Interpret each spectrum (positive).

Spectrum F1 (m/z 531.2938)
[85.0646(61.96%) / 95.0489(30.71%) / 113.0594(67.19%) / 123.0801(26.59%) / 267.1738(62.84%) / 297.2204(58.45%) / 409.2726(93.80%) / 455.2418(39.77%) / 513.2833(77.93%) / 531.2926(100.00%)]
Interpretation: Composition C30H43O8+; not identified further. Estimated probability 0.98. Retention time: 302 s.

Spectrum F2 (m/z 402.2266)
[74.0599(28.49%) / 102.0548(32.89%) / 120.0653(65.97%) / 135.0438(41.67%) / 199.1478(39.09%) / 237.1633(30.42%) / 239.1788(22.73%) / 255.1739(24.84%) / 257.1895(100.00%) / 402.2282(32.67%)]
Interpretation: Composition C23H32NO5+; not identified further. Estimated probability 0.95. Retention time: 302 s.

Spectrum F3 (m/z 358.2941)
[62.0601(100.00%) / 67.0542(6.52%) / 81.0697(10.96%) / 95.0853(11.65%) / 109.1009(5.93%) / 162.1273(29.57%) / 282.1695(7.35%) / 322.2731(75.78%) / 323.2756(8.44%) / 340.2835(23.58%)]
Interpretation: Assigned ions: 322.2731 C20H36NO2+, 162.1273 C11H16N+, 62.0601 C2H8NO+. Composition C20H40NO4+; not identified further. Estimated probability 0.99. Retention time: 303 s.

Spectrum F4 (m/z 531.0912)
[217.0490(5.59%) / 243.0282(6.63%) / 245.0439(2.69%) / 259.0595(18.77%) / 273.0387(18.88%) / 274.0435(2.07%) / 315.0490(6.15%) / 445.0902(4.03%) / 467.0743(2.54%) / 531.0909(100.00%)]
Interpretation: Ion C28H19O11+, likely [M+H]+ of C28H18O11; structure open. Estimated probability 0.98. Retention time: 305 s.
Chance of each structure for C28H18O11 [M+H]+: dialtenuisol, COc1cc(O)c2c(=O)oc3c(-c4c(O)cc5c(c4O)c(=O)oc4cc(O)cc(C)c45)c(O)c(O)cc3c2c1, p=0.16; other, p=0.84

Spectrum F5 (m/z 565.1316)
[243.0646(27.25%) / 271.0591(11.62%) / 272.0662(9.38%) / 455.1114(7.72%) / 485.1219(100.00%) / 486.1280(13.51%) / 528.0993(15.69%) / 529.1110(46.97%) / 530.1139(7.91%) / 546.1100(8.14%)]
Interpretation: Assigned ions: 529.1110 C29H21O10+, 485.1219 C28H21O8+, 271.0591 C15H11O5+, 243.0646 C14H11O4+. Ion C29H25O12+, likely [M+H]+ of C29H24O12; structure open. Estimated probability 0.98. Retention time: 306 s.
Chance of each structure for C29H24O12 [M+H]+: COc1cc(O)c(C(=O)O)c(-c2c(C)cc(O)c(O)c2-c2c(O)c(O)cc(C)c2-c2cc(O)cc(O)c2C(=O)O)c1 (in silico), p=0.13; other, p=0.87

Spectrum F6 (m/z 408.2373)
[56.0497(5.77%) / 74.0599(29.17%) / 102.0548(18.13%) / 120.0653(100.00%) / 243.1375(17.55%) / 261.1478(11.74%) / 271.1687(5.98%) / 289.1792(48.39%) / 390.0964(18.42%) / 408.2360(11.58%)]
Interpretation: Ion C22H34NO6+, likely [M+H]+ of C22H33NO6; structure open. Estimated probability 0.94. Retention time: 306 s.

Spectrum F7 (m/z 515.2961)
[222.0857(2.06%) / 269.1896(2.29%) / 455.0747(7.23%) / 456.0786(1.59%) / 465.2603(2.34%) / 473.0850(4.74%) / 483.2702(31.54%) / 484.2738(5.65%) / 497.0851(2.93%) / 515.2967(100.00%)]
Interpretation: Ion C28H44NaO7+, likely [M+Na]+ of C28H44O7; structure open. Estimated probability 0.96. Retention time: 306 s.

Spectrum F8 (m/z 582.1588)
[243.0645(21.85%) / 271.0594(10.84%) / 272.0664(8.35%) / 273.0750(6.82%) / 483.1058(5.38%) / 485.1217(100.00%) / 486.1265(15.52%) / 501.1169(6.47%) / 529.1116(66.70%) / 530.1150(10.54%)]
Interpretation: Ion C29H28NO12+, likely [M+NH4]+ of C29H24O12; structure open. Estimated probability 0.98. Retention time: 307 s.

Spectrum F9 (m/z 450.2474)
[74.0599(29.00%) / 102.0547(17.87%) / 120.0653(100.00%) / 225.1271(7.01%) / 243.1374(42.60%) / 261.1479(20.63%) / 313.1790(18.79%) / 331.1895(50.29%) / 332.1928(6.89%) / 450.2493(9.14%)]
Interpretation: Fragments: 331.1895 C20H27O4+, 243.1374 C16H19O2+, 120.0653 C4H10NO3+. Ion C24H36NO7+, likely [M+H]+ of C24H35NO7; structure open. Estimated probability 0.93. Retention time: 307 s.

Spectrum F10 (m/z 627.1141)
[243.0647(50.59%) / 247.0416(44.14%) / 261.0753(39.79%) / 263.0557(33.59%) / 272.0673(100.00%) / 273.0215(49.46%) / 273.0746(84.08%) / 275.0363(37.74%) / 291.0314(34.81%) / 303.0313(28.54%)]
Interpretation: No confident match or formula. Retention time: 308 s.

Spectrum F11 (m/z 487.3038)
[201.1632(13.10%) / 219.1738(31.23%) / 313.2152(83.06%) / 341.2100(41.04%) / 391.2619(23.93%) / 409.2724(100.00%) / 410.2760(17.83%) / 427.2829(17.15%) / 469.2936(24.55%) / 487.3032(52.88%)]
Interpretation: Main product ions: 409.2724 C27H37O3+, 341.2100 C22H29O3+, 313.2152 C21H29O2+. Composition C29H43O6+; not identified further. Estimated probability 1.00. Retention time: 309 s.

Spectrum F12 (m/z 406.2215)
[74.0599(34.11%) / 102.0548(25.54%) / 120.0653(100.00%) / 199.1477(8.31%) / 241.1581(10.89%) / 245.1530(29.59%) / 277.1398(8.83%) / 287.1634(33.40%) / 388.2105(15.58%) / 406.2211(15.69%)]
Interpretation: Fragments: 287.1634 C18H23O3+, 245.1530 C16H21O2+, 120.0653 C4H10NO3+, 74.0599 C3H8NO+. Ion C22H32NO6+, likely [M+H]+ of C22H31NO6; structure open. Likely class: Carboxylic acids and derivatives. Estimated probability 0.78. Retention time: 309 s.

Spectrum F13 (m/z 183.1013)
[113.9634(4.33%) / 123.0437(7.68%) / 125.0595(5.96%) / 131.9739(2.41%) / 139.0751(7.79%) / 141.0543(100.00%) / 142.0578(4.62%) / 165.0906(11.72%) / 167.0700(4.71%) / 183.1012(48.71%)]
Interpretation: Peaks explained: 165.0906 C10H13O2+, 141.0543 C7H9O3+, 139.0751 C8H11O2+, 123.0437 C7H7O2+. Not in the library, but it fragments like 2-Methyl-5-(prop-1-en-2-yl)cyclohex-3-enone (C=C(C)C1C=CC(C)C(=O)C1) offset by +31.9898 = +O2. So [M+H]+ of C10H14O3. Suggests two more oxygens. Treat the relationship as a lead only. Retention time: 309 s.

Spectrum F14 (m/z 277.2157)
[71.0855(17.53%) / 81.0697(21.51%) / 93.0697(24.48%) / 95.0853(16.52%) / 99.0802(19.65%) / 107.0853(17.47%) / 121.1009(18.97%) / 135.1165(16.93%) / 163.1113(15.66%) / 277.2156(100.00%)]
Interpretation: Composition C18H29O2+; not identified further. Estimated probability 1.00. Retention time: 310 s.

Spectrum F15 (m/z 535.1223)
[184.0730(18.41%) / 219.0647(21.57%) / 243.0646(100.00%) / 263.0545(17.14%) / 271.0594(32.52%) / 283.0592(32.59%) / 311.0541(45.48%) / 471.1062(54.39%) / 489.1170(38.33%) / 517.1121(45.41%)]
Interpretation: Peaks explained: 471.1062 C27H19O8+, 243.0646 C14H11O4+. Composition C28H23O11+; not identified further. Estimated probability 0.96. Retention time: 310 s.

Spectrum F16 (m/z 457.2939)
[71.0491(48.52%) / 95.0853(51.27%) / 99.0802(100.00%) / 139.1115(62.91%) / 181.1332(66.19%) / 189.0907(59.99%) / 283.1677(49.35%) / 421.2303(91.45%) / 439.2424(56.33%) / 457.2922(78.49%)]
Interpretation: Composition C28H41O5+; not identified further. Estimated probability 1.00. Retention time: 311 s.

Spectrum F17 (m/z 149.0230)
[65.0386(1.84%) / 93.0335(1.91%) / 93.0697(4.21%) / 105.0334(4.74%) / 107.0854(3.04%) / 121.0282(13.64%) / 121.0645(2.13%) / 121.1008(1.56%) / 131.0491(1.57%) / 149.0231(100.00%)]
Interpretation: Composition C8H5O3+; not identified further. Estimated probability 1.00. Retention time: 312 s.

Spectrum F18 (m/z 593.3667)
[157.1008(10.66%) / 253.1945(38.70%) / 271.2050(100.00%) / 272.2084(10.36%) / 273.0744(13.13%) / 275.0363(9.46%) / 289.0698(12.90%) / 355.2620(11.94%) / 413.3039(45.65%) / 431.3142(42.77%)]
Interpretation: Main product ions: 431.3142 C27H43O4+, 413.3039 C27H41O3+, 289.0698 C15H13O6+, 273.0744 C15H13O5+, 271.2050 C19H27O+, 253.1945 C19H25+. Ion C33H53O9+, likely [M+H]+ of C33H52O9; structure open. Likely class: Steroids and steroid derivatives. Estimated probability 0.95. Retention time: 312 s.

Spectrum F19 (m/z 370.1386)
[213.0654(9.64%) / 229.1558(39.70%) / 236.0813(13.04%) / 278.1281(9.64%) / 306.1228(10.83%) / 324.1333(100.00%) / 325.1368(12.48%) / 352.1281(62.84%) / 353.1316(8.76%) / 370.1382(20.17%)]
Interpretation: Ion C19H20N3O5+, likely [M+H]+ of C19H19N3O5; structure open. Estimated probability 0.99. Retention time: 314 s.

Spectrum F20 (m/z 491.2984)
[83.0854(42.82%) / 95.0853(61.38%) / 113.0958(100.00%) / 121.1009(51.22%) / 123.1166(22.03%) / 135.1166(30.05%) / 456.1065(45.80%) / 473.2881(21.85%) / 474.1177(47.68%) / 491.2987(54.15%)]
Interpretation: Composition C28H43O7+; not identified further. Estimated probability 0.93. Retention time: 314 s.

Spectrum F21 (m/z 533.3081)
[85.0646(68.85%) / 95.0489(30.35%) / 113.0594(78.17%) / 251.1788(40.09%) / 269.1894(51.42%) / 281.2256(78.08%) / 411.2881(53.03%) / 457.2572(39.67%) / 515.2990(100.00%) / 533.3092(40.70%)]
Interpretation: Ion C30H45O8+, likely [M+H]+ of C30H44O8; structure open. Estimated probability 0.94. Retention time: 314 s.

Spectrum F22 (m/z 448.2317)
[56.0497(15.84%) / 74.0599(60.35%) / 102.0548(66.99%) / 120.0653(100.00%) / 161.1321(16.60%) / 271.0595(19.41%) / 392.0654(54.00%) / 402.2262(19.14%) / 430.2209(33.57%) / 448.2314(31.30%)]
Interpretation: Ion C24H34NO7+, likely [M+H]+ of C24H33NO7; structure open. Estimated probability 0.79. Retention time: 316 s.

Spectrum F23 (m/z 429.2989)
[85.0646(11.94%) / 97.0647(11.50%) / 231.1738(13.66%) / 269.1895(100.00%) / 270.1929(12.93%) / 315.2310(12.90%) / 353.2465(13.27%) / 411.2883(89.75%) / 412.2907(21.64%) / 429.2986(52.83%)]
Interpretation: Composition C27H41O4+; not identified further. Estimated probability 1.00. Retention time: 316 s.

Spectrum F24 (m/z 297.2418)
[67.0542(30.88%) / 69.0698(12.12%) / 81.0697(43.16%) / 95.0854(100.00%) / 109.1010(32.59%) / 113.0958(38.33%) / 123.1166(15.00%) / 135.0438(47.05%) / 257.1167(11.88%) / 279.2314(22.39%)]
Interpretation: Fragments: 95.0854 C7H11+, 81.0697 C6H9+. Composition C18H33O3+; not identified further. Estimated probability 1.00. Retention time: 317 s.

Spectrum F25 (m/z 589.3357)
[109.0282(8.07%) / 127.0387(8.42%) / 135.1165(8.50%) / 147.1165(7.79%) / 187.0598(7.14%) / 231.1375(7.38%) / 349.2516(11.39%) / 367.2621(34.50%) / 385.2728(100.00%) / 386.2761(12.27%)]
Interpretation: Ion C33H49O9+, likely [M+H]+ of C33H48O9; structure open. Estimated probability 0.91. Retention time: 317 s.

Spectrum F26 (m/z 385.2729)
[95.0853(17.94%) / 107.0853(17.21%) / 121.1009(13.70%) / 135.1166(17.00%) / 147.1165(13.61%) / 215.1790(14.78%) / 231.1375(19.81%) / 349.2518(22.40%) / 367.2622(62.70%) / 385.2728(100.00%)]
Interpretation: Fragment formulas: 367.2622 C25H35O2+, 349.2518 C25H33O+. Composition C25H37O3+; not identified further. Estimated probability 1.00. Retention time: 317 s.

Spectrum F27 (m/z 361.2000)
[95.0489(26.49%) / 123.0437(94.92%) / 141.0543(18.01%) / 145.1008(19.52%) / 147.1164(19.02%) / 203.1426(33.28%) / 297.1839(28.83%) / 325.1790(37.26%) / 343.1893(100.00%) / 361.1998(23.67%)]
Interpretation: Composition C21H29O5+; not identified further. Likely class: Prenol lipids. Estimated probability 1.00. Retention time: 318 s.

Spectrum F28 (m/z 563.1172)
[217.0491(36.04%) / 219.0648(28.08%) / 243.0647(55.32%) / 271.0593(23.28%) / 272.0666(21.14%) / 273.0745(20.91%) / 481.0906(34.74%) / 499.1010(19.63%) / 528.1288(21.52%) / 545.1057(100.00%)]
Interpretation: Ion C29H23O12+, likely [M+H]+ of C29H22O12; structure open. Estimated probability 0.96. Retention time: 319 s.

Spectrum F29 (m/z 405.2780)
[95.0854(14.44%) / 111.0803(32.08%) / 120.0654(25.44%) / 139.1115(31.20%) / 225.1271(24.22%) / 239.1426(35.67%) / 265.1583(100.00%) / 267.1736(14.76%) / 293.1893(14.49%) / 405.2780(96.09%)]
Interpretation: Assigned ions: 265.1583 C19H21O+, 239.1426 C17H19O+, 111.0803 C7H11O+. Ion formula probably C28H37O2+. Estimated probability 0.77. Retention time: 319 s.

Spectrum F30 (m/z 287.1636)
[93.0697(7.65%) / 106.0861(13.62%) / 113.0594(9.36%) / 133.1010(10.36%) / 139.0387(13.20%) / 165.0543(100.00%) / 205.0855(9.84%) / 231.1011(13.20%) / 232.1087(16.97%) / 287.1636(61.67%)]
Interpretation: Fragment formulas: 231.1011 C14H15O3+, 165.0543 C9H9O3+, 139.0387 C7H7O3+. Composition C18H23O3+; not identified further. Estimated probability 0.99. Retention time: 320 s.

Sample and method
Species: Alternaria
Acquired on: Q Exactive
Study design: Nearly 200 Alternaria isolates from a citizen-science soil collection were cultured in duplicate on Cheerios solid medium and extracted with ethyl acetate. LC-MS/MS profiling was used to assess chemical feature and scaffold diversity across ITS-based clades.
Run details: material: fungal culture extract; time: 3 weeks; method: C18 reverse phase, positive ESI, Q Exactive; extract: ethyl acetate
Project: Chemical and Genetic Fungal Diversity
